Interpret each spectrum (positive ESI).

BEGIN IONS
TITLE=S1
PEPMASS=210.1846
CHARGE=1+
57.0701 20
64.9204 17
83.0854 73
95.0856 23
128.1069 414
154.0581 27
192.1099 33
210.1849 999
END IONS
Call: Composition C13H24NO+; not identified further. Retention time: 1121 s.
Annotated peaks: 57.0701 C4H9+ (C9H15NO lost) | 83.0854 C6H11+ (C7H13NO lost) | 95.0856 C7H11+ (C6H13NO lost) | 128.1069 C7H14NO+ (C6H10 lost) | 210.1849 precursor

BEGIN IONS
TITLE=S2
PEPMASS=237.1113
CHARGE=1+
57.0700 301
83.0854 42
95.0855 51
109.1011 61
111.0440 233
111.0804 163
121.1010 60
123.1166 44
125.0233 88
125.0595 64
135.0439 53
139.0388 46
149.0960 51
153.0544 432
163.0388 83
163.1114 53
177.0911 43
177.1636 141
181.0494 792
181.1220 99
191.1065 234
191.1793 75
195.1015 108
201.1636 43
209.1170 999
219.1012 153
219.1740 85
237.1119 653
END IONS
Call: Composition C13H17O4+; not identified further. Retention time: 1121 s.
Annotated peaks: 57.0700 C4H9+ (C9H8O4 lost) | 83.0854 C6H11+ (C7H6O4 lost) | 95.0855 C7H11+ (C6H6O4 lost) | 109.1011 C8H13+ (C5H4O4 lost) | 111.0440 C6H7O2+ (C7H10O2 lost) | 111.0804 C7H11O+ (C6H6O3 lost) | 121.1010 C9H13+ (C4H4O4 lost) | 123.1166 C9H15+ (C4H2O4 lost) | 125.0233 C6H5O3+ (C7H12O lost) | 125.0595 C7H9O2+ (C6H8O2 lost) | 135.0439 C8H7O2+ (C5H10O2 lost) | 139.0388 C7H7O3+ (C6H10O lost) | 149.0960 C10H13O+ (C3H4O3 lost) | 153.0544 C8H9O3+ (C5H8O lost) | 163.0388 C9H7O3+ (C4H10O lost) | 163.1114 C11H15O+ (C2H2O3 lost) | 177.0911 C11H13O2+ (C2H4O2 lost) | 181.0494 C9H9O4+ (C4H8 lost) | 181.1220 C11H17O2+ (C2O2 lost) | 191.1065 C12H15O2+ (CH2O2 lost) | 195.1015 C11H15O3+ (C2H2O lost) | 209.1170 C12H17O3+ (CO lost) | 219.1012 C13H15O3+ (H2O lost) | 237.1119 precursor

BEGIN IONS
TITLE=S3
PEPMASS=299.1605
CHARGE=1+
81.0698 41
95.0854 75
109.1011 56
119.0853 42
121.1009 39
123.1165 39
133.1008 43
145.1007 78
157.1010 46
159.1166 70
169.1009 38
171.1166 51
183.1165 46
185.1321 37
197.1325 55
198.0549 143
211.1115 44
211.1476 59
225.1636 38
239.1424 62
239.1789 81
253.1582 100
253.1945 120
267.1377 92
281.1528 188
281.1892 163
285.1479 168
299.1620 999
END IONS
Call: Composition C17H24NaO3+; not identified further. Another ion of the same compound would help confirm this. Retention time: 1126 s.
Annotated peaks: 81.0698 C6H9+ | 95.0854 C7H11+ | 109.1011 C8H13+ (C9H11NaO3 lost) | 119.0853 C9H11+ (C8H13NaO3 lost) | 121.1009 C9H13+ (C8H11NaO3 lost) | 123.1165 C9H15+ (C8H9NaO3 lost) | 133.1008 C10H13+ (C7H11NaO3 lost) | 145.1007 C11H13+ (C6H11NaO3 lost) | 157.1010 C12H13+ (C5H11NaO3 lost) | 159.1166 C12H15+ (C5H9NaO3 lost) | 169.1009 C13H13+ (C4H11NaO3 lost) | 171.1166 C13H15+ (C4H9NaO3 lost) | 183.1165 C14H15+ (C3H9NaO3 lost) | 185.1321 C14H17+ (C3H7NaO3 lost) | 197.1325 C15H17+ (C2H7NaO3 lost) | 211.1115 C15H15O+ (C2H9NaO2 lost) | 211.1476 C16H19+ (CH5NaO3 lost) | 225.1636 C17H21+ (H3NaO3 lost) | 239.1424 C17H19O+ (H5NaO2 lost) | 281.1528 C17H22NaO2+ (H2O lost) | 285.1479 C16H22NaO3+ (CH2 lost) | 299.1620 precursor

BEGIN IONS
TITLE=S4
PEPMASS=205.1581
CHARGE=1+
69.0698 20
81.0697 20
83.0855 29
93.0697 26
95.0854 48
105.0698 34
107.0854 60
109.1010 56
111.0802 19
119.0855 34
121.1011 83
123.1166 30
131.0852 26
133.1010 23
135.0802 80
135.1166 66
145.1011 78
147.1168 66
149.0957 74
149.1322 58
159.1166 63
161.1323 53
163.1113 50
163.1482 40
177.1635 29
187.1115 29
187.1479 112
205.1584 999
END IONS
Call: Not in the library, but it fragments like b-Caryophyllene oxide (C=C1CCC2OC2(C)CCC2C1CC2(C)C) offset by -16.0313 = -CH4. Likely C14H20O, observed as [M+H]+. The scaffold is a hypothesis. Retention time: 1126 s.
Annotated peaks: 69.0698 C5H9+ (C9H12O lost) | 81.0697 C6H9+ (C8H12O lost) | 83.0855 C6H11+ (C8H10O lost) | 93.0697 C7H9+ (C7H12O lost) | 95.0854 C7H11+ (C7H10O lost) | 105.0698 C8H9+ (C6H12O lost) | 107.0854 C8H11+ (C6H10O lost) | 109.1010 C8H13+ (C6H8O lost) | 111.0802 C7H11O+ (C7H10 lost) | 119.0855 C9H11+ (C5H10O lost) | 121.1011 C9H13+ (C5H8O lost) | 123.1166 C9H15+ (C5H6O lost) | 131.0852 C10H11+ (C4H10O lost) | 133.1010 C10H13+ (C4H8O lost) | 135.0802 C9H11O+ (C5H10 lost) | 135.1166 C10H15+ (C4H6O lost) | 145.1011 C11H13+ (C3H8O lost) | 147.1168 C11H15+ (C3H6O lost) | 149.0957 C10H13O+ (C4H8 lost) | 149.1322 C11H17+ (C3H4O lost) | 159.1166 C12H15+ (C2H6O lost) | 161.1323 C12H17+ (C2H4O lost) | 163.1113 C11H15O+ (C3H6 lost) | 163.1482 C12H19+ (C2H2O lost) | 177.1635 C13H21+ (CO lost) | 187.1479 C14H19+ (H2O lost) | 205.1584 precursor

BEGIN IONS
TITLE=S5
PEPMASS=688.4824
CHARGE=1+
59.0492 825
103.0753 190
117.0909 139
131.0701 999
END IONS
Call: C33H70NO13+; most likely C33H66O13 as [M+NH4]+. No structure assigned. Class: Organooxygen compounds. Retention time: 1127 s.
Structure candidates for C33H66O13 [M+NH4]+, most likely first: CC(O)COC(C)COC(C)COC(C)COC(C)COC(C)COC(C)COC(C)COC(C)COC(C)COC(C)C(=O)O (in silico) (0.10) | CC(O)COC(C)COC(C)COC(C)COC(C)COC(C)COC(C)COC(C)COC(C)COC(C)COCCC(=O)O (0.08) | something else (0.82)
Annotated peaks: 59.0492 C3H7O+ | 103.0753 C5H11O2+ | 117.0909 C6H13O2+ | 131.0701 C6H11O3+

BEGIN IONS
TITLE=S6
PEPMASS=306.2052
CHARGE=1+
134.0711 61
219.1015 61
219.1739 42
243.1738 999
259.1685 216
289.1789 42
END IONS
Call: Tentative composition C18H28NO3+. Retention time: 1129 s.
Annotated peaks: 219.1015 C13H15O3+ (C5H13N lost) | 219.1739 C15H23O+ (C3H5NO2 lost) | 243.1738 C17H23O+ (CH5NO2 lost) | 259.1685 C17H23O2+ (CH5NO lost) | 289.1789 C18H25O3+ (NH3 lost)

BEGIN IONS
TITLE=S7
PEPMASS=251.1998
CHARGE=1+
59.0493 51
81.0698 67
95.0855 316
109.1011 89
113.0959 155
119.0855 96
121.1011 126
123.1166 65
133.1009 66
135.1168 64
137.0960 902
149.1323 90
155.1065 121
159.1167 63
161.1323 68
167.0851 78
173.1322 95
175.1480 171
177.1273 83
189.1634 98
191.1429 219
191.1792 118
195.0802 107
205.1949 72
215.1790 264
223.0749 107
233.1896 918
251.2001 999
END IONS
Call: Composition C16H27O2+; not identified further. Retention time: 1129 s.
Annotated peaks: 59.0493 C3H7O+ (C13H20O lost) | 81.0698 C6H9+ (C10H18O2 lost) | 95.0855 C7H11+ (C9H16O2 lost) | 109.1011 C8H13+ (C8H14O2 lost) | 113.0959 C7H13O+ (C9H14O lost) | 119.0855 C9H11+ (C7H16O2 lost) | 121.1011 C9H13+ (C7H14O2 lost) | 123.1166 C9H15+ (C7H12O2 lost) | 133.1009 C10H13+ (C6H14O2 lost) | 135.1168 C10H15+ (C6H12O2 lost) | 137.0960 C9H13O+ (C7H14O lost) | 149.1323 C11H17+ (C5H10O2 lost) | 155.1065 C9H15O2+ (C7H12 lost) | 161.1323 C12H17+ (C4H10O2 lost) | 173.1322 C13H17+ (C3H10O2 lost) | 175.1480 C13H19+ (C3H8O2 lost) | 177.1273 C12H17O+ (C4H10O lost) | 189.1634 C14H21+ (C2H6O2 lost) | 191.1429 C13H19O+ (C3H8O lost) | 191.1792 C14H23+ (C2H4O2 lost) | 205.1949 C15H25+ (CH2O2 lost) | 215.1790 C16H23+ (2 H2O lost) | 233.1896 C16H25O+ (H2O lost) | 251.2001 precursor

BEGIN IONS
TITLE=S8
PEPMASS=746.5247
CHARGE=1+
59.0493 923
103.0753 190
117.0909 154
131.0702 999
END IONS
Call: C36H76NO14+; most likely C36H72O14 as [M+NH4]+. No structure assigned. Class: Organooxygen compounds. Retention time: 1135 s.
Structure candidates for C36H72O14 [M+NH4]+, most likely first: CC(O)COC(C)COC(C)COC(C)COC(C)COC(C)COC(C)COC(C)COC(C)COC(C)COC(C)COCCC(=O)O (0.16) | something else (0.84)
Annotated peaks: 59.0493 C3H7O+ | 103.0753 C5H11O2+ | 117.0909 C6H13O2+ | 131.0702 C6H11O3+

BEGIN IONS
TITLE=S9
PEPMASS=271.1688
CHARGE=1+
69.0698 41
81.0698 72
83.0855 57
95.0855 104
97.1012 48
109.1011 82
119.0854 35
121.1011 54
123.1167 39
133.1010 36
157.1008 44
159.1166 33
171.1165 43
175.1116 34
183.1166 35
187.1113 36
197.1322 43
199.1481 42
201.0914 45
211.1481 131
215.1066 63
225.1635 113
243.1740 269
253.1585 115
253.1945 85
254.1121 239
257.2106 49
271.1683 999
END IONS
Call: Composition C18H23O2+; not identified further. Retention time: 1137 s.
Annotated peaks: 69.0698 C5H9+ | 81.0698 C6H9+ (C12H14O2 lost) | 83.0855 C6H11+ (C12H12O2 lost) | 95.0855 C7H11+ (C11H12O2 lost) | 97.1012 C7H13+ (C11H10O2 lost) | 109.1011 C8H13+ (C10H10O2 lost) | 119.0854 C9H11+ (C9H12O2 lost) | 121.1011 C9H13+ (C9H10O2 lost) | 123.1167 C9H15+ (C9H8O2 lost) | 133.1010 C10H13+ (C8H10O2 lost) | 157.1008 C12H13+ (C6H10O2 lost) | 159.1166 C12H15+ (C6H8O2 lost) | 171.1165 C13H15+ (C5H8O2 lost) | 175.1116 C12H15O+ (C6H8O lost) | 183.1166 C14H15+ (C4H8O2 lost) | 187.1113 C13H15O+ (C5H8O lost) | 197.1322 C15H17+ (C3H6O2 lost) | 199.1481 C15H19+ (C3H4O2 lost) | 201.0914 C13H13O2+ (C5H10 lost) | 211.1481 C16H19+ (C2H4O2 lost) | 215.1066 C14H15O2+ (C4H8 lost) | 225.1635 C17H21+ (CH2O2 lost) | 243.1740 C17H23O+ (CO lost) | 253.1585 C18H21O+ (H2O lost) | 271.1683 precursor

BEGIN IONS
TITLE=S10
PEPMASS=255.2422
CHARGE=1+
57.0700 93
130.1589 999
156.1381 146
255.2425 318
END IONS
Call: C15H31N2O+; most likely C15H30N2O as [M+H]+. No structure assigned. Class: Organic carbonic acids and derivatives. Retention time: 1143 s.
Structure candidates for C15H30N2O [M+H]+, most likely first: 1,1-dibutyl-3-cyclohexylurea, CCCCN(CCCC)C(=O)NC1CCCCC1 (0.32) | 3-cyclohexyl-1,1-bis(2-methylpropyl)urea, CC(C)CN(CC(C)C)C(=O)NC1CCCCC1 (0.17) | something else (0.51)
Annotated peaks: 57.0700 C4H9+ (C11H22N2O lost) | 130.1589 C8H20N+ (C7H11NO lost) | 156.1381 C9H18NO+ (C6H13N lost) | 255.2425 precursor

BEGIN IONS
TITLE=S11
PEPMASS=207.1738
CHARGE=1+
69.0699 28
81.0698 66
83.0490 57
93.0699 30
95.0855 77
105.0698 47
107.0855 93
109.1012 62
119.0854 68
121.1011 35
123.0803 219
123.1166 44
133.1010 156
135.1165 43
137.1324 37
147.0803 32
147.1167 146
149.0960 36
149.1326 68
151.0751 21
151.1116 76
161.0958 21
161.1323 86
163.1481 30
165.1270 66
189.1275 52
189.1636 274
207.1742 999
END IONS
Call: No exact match. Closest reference: b-Caryophyllene oxide, C=C1CCC2OC2(C)CCC2C1CC2(C)C ([M+H]+ 221.1900), shifted by -14.0157 (-CH2). Likely C14H22O, observed as [M+H]+. Most simply one CH2 fewer (demethylated form or lower homolog), position undetermined. The formula is firmer than the structure. Retention time: 1145 s.
Annotated peaks: 69.0699 C5H9+ (C9H14O lost) | 81.0698 C6H9+ (C8H14O lost) | 83.0490 C5H7O+ (C9H16 lost) | 93.0699 C7H9+ (C7H14O lost) | 95.0855 C7H11+ (C7H12O lost) | 105.0698 C8H9+ (C6H14O lost) | 107.0855 C8H11+ (C6H12O lost) | 109.1012 C8H13+ (C6H10O lost) | 119.0854 C9H11+ (C5H12O lost) | 121.1011 C9H13+ (C5H10O lost) | 123.0803 C8H11O+ (C6H12 lost) | 123.1166 C9H15+ (C5H8O lost) | 133.1010 C10H13+ (C4H10O lost) | 135.1165 C10H15+ (C4H8O lost) | 137.1324 C10H17+ (C4H6O lost) | 147.1167 C11H15+ (C3H8O lost) | 149.1326 C11H17+ (C3H6O lost) | 151.1116 C10H15O+ (C4H8 lost) | 161.1323 C12H17+ (C2H6O lost) | 163.1481 C12H19+ (C2H4O lost) | 165.1270 C11H17O+ (C3H6 lost) | 189.1636 C14H21+ (H2O lost) | 207.1742 precursor

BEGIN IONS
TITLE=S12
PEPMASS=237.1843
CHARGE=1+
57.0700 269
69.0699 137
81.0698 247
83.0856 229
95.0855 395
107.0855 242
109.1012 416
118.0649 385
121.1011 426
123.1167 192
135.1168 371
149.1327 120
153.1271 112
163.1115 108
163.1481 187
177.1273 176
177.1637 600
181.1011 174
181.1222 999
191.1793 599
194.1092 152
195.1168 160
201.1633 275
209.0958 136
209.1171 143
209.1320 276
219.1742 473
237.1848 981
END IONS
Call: C15H25O2+; most likely C15H24O2 as [M+H]+. No structure assigned. Retention time: 1150 s.
Annotated peaks: 57.0700 C4H9+ (C11H16O2 lost) | 69.0699 C5H9+ (C10H16O2 lost) | 81.0698 C6H9+ (C9H16O2 lost) | 83.0856 C6H11+ (C9H14O2 lost) | 95.0855 C7H11+ (C8H14O2 lost) | 107.0855 C8H11+ (C7H14O2 lost) | 109.1012 C8H13+ (C7H12O2 lost) | 121.1011 C9H13+ (C6H12O2 lost) | 123.1167 C9H15+ (C6H10O2 lost) | 135.1168 C10H15+ (C5H10O2 lost) | 149.1327 C11H17+ (C4H8O2 lost) | 153.1271 C10H17O+ (C5H8O lost) | 163.1115 C11H15O+ (C4H10O lost) | 163.1481 C12H19+ (C3H6O2 lost) | 177.1273 C12H17O+ (C3H8O lost) | 177.1637 C13H21+ (C2H4O2 lost) | 181.1222 C11H17O2+ (C4H8 lost) | 191.1793 C14H23+ (CH2O2 lost) | 201.1633 C15H21+ (2 H2O lost) | 219.1742 C15H23O+ (H2O lost) | 237.1848 precursor

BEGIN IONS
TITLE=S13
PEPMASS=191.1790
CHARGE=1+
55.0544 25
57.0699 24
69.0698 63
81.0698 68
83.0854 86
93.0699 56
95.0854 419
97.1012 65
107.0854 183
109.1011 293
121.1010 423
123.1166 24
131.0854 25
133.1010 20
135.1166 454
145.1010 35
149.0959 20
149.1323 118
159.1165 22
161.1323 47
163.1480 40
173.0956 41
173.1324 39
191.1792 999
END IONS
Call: Composition C14H23+; not identified further. Retention time: 1152 s.
Annotated peaks: 55.0544 C4H7+ (C10H16 lost) | 57.0699 C4H9+ (C10H14 lost) | 69.0698 C5H9+ (C9H14 lost) | 81.0698 C6H9+ (C8H14 lost) | 83.0854 C6H11+ (C8H12 lost) | 93.0699 C7H9+ (C7H14 lost) | 95.0854 C7H11+ (C7H12 lost) | 97.1012 C7H13+ (C7H10 lost) | 107.0854 C8H11+ (C6H12 lost) | 109.1011 C8H13+ (C6H10 lost) | 121.1010 C9H13+ (C5H10 lost) | 123.1166 C9H15+ (C5H8 lost) | 133.1010 C10H13+ (C4H10 lost) | 135.1166 C10H15+ (C4H8 lost) | 149.1323 C11H17+ (C3H6 lost) | 161.1323 C12H17+ (C2H6 lost) | 163.1480 C12H19+ (C2H4 lost) | 191.1792 precursor

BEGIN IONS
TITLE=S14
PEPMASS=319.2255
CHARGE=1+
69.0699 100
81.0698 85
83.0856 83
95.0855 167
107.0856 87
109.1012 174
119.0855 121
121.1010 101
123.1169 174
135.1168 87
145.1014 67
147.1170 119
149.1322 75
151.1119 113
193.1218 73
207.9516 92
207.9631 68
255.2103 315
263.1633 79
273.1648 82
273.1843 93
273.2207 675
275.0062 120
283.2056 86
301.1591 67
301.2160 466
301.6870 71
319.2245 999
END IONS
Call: C20H31O3+; most likely C20H30O3 as [M+H]+. No structure assigned. Class: Prenol lipids. Retention time: 1153 s.
Structure candidates, most likely first: Isosteviol, CC12CCC3C(CCC4C(C)(C(=O)O)CCCC34C)(CC1=O)C2 as [M+H]+ (0.12) | Steviol, C=C1CC23CCC4C(C)(C(=O)O)CCCC4(C)C2CCC1(O)C3 as [M+H]+ (0.09) | C=C1CCC2C(C)(C(=O)O)CCCC2(C)C1CCC(=CCO)CO as [M+H-H2O]+ (0.07) | CC(C)C1=CC2(O)CCC3C(C)(C)CCCC34C(=O)OC24CC1 as [M+H]+ (0.05) | something else (0.67)
Annotated peaks: 69.0699 C5H9+ | 81.0698 C6H9+ | 83.0856 C6H11+ | 95.0855 C7H11+ | 107.0856 C8H11+ | 109.1012 C8H13+ | 119.0855 C9H11+ | 121.1010 C9H13+ (C11H18O3 lost) | 123.1169 C9H15+ (C11H16O3 lost) | 135.1168 C10H15+ (C10H16O3 lost) | 145.1014 C11H13+ (C9H18O3 lost) | 147.1170 C11H15+ (C9H16O3 lost) | 149.1322 C11H17+ (C9H14O3 lost) | 151.1119 C10H15O+ (C10H16O2 lost) | 193.1218 C12H17O2+ (C8H14O lost) | 255.2103 C19H27+ (CH2O2 + H2O lost) | 263.1633 C16H23O3+ (C4H8 lost) | 273.1843 C18H25O2+ (C2H6O lost) | 273.2207 C19H29O+ (CH2O2 lost) | 283.2056 C20H27O+ (2 H2O lost) | 301.2160 C20H29O2+ (H2O lost) | 319.2245 precursor

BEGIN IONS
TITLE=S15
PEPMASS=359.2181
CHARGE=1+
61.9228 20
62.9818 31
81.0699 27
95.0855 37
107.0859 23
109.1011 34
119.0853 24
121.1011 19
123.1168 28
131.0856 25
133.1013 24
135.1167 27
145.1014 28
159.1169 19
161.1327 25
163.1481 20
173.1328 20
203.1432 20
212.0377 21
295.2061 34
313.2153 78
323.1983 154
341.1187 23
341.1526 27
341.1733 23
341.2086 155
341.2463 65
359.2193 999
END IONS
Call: C20H32NaO4+; most likely C20H32O4 as [M+Na]+. No structure assigned. Retention time: 1153 s.
Structure candidates for C20H32O4 [M+Na]+, most likely first: Prostaglandin A1, CCCCCC(O)C=CC1C=CC(=O)C1CCCCCCC(=O)O (0.06) | CC1CCC2(C)C(CO)=CCCC2C1(C)CCC(=CC(=O)O)CO (0.04) | something else (0.90)
Annotated peaks: 81.0699 C6H9+ | 95.0855 C7H11+ | 107.0859 C8H11+ | 109.1011 C8H13+ | 119.0853 C9H11+ | 121.1011 C9H13+ | 123.1168 C9H15+ | 131.0856 C10H11+ | 133.1013 C10H13+ | 135.1167 C10H15+ | 145.1014 C11H13+ | 159.1169 C12H15+ | 161.1327 C12H17+ (C8H15NaO4 lost) | 163.1481 C12H19+ (C8H13NaO4 lost) | 173.1328 C13H17+ (C7H15NaO4 lost) | 203.1432 C14H19O+ (C6H13NaO3 lost) | 313.2153 C19H30NaO2+ (CH2O2 lost) | 341.2086 C20H30NaO3+ (H2O lost) | 359.2193 precursor

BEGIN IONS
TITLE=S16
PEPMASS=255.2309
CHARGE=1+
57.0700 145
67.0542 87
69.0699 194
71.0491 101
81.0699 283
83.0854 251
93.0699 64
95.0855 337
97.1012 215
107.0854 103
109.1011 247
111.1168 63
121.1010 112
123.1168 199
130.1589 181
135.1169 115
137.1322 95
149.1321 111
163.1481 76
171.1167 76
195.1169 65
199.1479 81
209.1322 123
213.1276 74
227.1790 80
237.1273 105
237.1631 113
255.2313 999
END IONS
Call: Composition C16H31O2+; not identified further. Retention time: 1155 s.
Annotated peaks: 57.0700 C4H9+ (C12H22O2 lost) | 67.0542 C5H7+ (C11H24O2 lost) | 69.0699 C5H9+ (C11H22O2 lost) | 71.0491 C4H7O+ (C12H24O lost) | 81.0699 C6H9+ (C10H22O2 lost) | 83.0854 C6H11+ (C10H20O2 lost) | 93.0699 C7H9+ (C9H22O2 lost) | 95.0855 C7H11+ (C9H20O2 lost) | 97.1012 C7H13+ (C9H18O2 lost) | 107.0854 C8H11+ (C8H20O2 lost) | 109.1011 C8H13+ (C8H18O2 lost) | 111.1168 C8H15+ (C8H16O2 lost) | 121.1010 C9H13+ (C7H18O2 lost) | 123.1168 C9H15+ (C7H16O2 lost) | 135.1169 C10H15+ (C6H16O2 lost) | 137.1322 C10H17+ (C6H14O2 lost) | 255.2313 precursor

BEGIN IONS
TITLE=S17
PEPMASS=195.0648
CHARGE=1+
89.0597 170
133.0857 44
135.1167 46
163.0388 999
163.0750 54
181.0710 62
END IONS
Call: C10H11O4+; most likely C10H10O4 as [M+H]+. No structure assigned. Retention time: 1158 s.
Structure candidates for C10H10O4 [M+H]+, most likely first: Dimethyl phthalate, COC(=O)c1ccccc1C(=O)OC (0.30) | something else (0.70)
Annotated peaks: 163.0388 C9H7O3+ (CH4O lost)

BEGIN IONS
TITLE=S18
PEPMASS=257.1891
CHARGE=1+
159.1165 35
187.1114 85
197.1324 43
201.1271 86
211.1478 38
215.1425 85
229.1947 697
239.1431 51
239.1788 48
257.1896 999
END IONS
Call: Composition C18H25O+; not identified further. Retention time: 1160 s.
Annotated peaks: 159.1165 C12H15+ (C6H10O lost) | 187.1114 C13H15O+ (C5H10 lost) | 197.1324 C15H17+ (C3H8O lost) | 201.1271 C14H17O+ (C4H8 lost) | 211.1478 C16H19+ (C2H6O lost) | 215.1425 C15H19O+ (C3H6 lost) | 229.1947 C17H25+ (CO lost) | 239.1788 C18H23+ (H2O lost) | 257.1896 precursor

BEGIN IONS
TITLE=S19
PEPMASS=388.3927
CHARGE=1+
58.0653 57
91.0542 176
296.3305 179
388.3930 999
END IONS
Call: N-Benzyldimethylstearyl ammonium, CCCCCCCCCCCCCCCCCC[N+](C)(C)Cc1ccccc1 or a close isomer (C27H50N, [M]+). Class: Benzene and substituted derivatives. Retention time: 1174 s.
Structure candidates for C27H50N [M]+, most likely first: N-Benzyldimethylstearyl ammonium, CCCCCCCCCCCCCCCCCC[N+](C)(C)Cc1ccccc1 (0.97) | something else (0.03)
Annotated peaks: 58.0653 C3H8N+ | 91.0542 C7H7+ | 296.3305 C20H42N+ (C7H8 lost) | 388.3930 precursor

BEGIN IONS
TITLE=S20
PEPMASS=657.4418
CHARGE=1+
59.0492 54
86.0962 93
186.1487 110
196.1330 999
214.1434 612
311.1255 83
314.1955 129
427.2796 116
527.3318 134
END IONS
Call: C33H57N3O9, seen as [M+NH4]+. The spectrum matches Enniatin B, CC(C)C1OC(=O)C(C(C)C)N(C)C(=O)C(C(C)C)OC(=O)C(C(C)C)N(C)C(=O)C(C(C)C)OC(=O)C(C(C)C)N(C)C1=O (MSI level 2). Belongs to Peptidomimetics. Retention time: 1180 s.
Annotated peaks: 86.0962 C5H12N+ | 186.1487 C10H20NO2+ | 196.1330 C11H18NO2+ | 214.1434 C11H20NO3+ | 314.1955 C16H28NO5+ | 427.2796 C22H39N2O6+ | 527.3318 C27H47N2O8+ (C6H14N2O lost)

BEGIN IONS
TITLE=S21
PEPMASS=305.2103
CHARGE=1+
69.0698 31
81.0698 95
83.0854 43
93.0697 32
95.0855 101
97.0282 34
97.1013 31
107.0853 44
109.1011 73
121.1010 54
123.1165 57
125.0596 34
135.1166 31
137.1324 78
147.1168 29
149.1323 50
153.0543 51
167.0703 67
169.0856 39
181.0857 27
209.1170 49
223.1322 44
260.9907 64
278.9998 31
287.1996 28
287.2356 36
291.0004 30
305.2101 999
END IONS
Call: Composition C19H29O3+; not identified further. Retention time: 1207 s.
Annotated peaks: 69.0698 C5H9+ | 81.0698 C6H9+ | 83.0854 C6H11+ | 93.0697 C7H9+ | 95.0855 C7H11+ | 97.0282 C5H5O2+ | 97.1013 C7H13+ | 107.0853 C8H11+ (C11H18O3 lost) | 109.1011 C8H13+ (C11H16O3 lost) | 121.1010 C9H13+ (C10H16O3 lost) | 123.1165 C9H15+ (C10H14O3 lost) | 125.0596 C7H9O2+ (C12H20O lost) | 135.1166 C10H15+ (C9H14O3 lost) | 137.1324 C10H17+ (C9H12O3 lost) | 147.1168 C11H15+ (C8H14O3 lost) | 149.1323 C11H17+ (C8H12O3 lost) | 153.0543 C8H9O3+ (C11H20 lost) | 167.0703 C9H11O3+ (C10H18 lost) | 169.0856 C9H13O3+ (C10H16 lost) | 181.0857 C10H13O3+ (C9H16 lost) | 209.1170 C12H17O3+ (C7H12 lost) | 223.1322 C13H19O3+ (C6H10 lost) | 287.1996 C19H27O2+ (H2O lost) | 305.2101 precursor

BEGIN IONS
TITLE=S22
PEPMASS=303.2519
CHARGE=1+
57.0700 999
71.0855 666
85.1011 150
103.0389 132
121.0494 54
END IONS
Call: C17H35O4+; most likely C17H34O4 as [M+H]+. No structure assigned. Retention time: 1213 s.
Annotated peaks: 57.0700 C4H9+ | 71.0855 C5H11+ | 85.1011 C6H13+ | 103.0389 C4H7O3+ | 121.0494 C4H9O4+ (C13H26 lost)

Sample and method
Mass spectrometer: Q Exactive HF
Extract: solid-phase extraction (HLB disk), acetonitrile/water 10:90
Material: river surface water
Method: LC-HRMS Q Exactive HF, positive mode
Setting: river, Luxembourg monitoring
Dataset: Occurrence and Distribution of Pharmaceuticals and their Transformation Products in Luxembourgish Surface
